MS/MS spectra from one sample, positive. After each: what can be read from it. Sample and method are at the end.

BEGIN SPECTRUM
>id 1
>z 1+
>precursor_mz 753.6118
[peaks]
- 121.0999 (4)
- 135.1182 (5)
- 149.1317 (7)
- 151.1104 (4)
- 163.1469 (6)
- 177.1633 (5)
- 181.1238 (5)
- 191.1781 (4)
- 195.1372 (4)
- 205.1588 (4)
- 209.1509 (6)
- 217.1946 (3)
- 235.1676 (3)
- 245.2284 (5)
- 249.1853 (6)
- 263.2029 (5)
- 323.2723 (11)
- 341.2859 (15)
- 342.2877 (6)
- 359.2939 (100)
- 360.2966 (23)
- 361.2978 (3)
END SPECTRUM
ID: The ion is C48H81O6+. Likely class: Steroids and steroid derivatives. Confidence 1.00. tR 7.3 min.
Peaks:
121.0999 = C9H13+
149.1317 = C11H17+
163.1469 = C12H19+
177.1633 = C13H21+
195.1372 = C12H19O2+
205.1588 = C14H21O+
209.1509 = C13H21O2+
249.1853 = C16H25O2+
323.2723 = C24H35+
341.2859 = C24H37O+
359.2939 = C24H39O2+
Possible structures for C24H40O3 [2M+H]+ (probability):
Lithocholic acid, CC(CCC(=O)O)C1CCC2C3CCC4CC(O)CCC4(C)C3CCC12C, p=30%
other, p=70%

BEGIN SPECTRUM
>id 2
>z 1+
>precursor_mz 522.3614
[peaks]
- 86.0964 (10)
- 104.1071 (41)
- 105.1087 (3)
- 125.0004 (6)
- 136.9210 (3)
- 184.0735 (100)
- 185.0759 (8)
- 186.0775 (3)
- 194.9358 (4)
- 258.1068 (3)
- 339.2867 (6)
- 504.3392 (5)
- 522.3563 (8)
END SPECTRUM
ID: The ion is C26H53NO7P+. Likely class: Glycerophospholipids. Confidence 1.00. tR 6.9 min.
Peaks:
86.0964 = C5H12N+
104.1071 = C5H14NO+
125.0004 = C2H6O4P+
339.2867 = C21H39O3+ loss of C5H14NO4P
504.3392 = C26H51NO6P+ loss of H2O
522.3563 = C26H53NO7P+ precursor

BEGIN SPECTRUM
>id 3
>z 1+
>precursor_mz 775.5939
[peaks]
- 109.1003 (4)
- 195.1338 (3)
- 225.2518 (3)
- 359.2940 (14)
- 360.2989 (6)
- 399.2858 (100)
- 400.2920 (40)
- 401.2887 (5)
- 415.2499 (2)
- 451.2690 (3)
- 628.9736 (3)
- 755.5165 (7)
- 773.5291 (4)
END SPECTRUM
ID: The ion is C48H80NaO6+. Likely class: Steroids and steroid derivatives. Confidence 1.00. tR 7.4 min.
Peaks:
109.1003 = C8H13+
Possible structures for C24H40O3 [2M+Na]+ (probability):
Lithocholic acid, CC(CCC(=O)O)C1CCC2C3CCC4CC(O)CCC4(C)C3CCC12C, p=30%
other, p=70%

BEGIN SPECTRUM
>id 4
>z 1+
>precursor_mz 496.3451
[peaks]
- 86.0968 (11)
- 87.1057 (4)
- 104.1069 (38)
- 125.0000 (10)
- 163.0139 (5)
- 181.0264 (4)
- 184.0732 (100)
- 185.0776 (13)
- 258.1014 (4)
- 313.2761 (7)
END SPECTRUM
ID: The ion is C24H51NO7P+. Likely class: Glycerophospholipids. Confidence 0.99. tR 6.7 min.
Peaks:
86.0968 = C5H12N+
104.1069 = C5H14NO+
125.0000 = C2H6O4P+
163.0139 = C5H8O4P+

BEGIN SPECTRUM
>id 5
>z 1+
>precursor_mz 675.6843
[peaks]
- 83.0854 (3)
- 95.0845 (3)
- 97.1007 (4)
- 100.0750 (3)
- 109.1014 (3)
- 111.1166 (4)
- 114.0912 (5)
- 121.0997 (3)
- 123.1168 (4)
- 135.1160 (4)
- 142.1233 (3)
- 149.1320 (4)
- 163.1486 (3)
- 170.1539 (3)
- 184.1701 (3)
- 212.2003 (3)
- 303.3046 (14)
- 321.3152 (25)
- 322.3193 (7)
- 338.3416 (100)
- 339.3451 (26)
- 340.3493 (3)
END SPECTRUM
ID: The ion is C44H87N2O2+. Likely class: Fatty Acyls. Confidence 0.99. tR 9.9 min.
Peaks:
111.1166 = C8H15+
114.0912 = C6H12NO+
149.1320 = C11H17+
303.3046 = C22H39+
321.3152 = C22H41O+
338.3416 = C22H44NO+

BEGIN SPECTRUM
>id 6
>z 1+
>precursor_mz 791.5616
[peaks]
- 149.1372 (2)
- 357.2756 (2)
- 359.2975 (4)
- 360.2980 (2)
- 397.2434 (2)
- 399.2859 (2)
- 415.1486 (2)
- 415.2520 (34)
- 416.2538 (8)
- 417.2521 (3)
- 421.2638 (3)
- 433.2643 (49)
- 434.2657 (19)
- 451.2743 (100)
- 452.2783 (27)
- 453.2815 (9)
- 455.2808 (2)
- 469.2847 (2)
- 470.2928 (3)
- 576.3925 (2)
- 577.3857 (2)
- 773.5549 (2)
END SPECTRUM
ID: The ion is C48H80KO6+. Another ion of the same compound would help confirm this. Confidence 0.95. tR 7.3 min.
Peaks:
433.2643 = C24H42KO4+
451.2743 = C24H44KO5+

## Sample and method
Sample origin: Homo sapiens
MS platform: maXis
Preparation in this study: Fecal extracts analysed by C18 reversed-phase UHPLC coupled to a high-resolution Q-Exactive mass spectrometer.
Study design: Untargeted metabolomics of human fecal samples from people with inflammatory bowel disease (Crohn's disease, ulcerative colitis) and healthy people, to relate metabolite profiles to disease group and severity. Runs include extraction blanks, no-injection blanks and standard mixes.
Clinical group: Crohn's disease
Material: feces
Data set: IBD Severity Part 2 Human Samples
MassIVE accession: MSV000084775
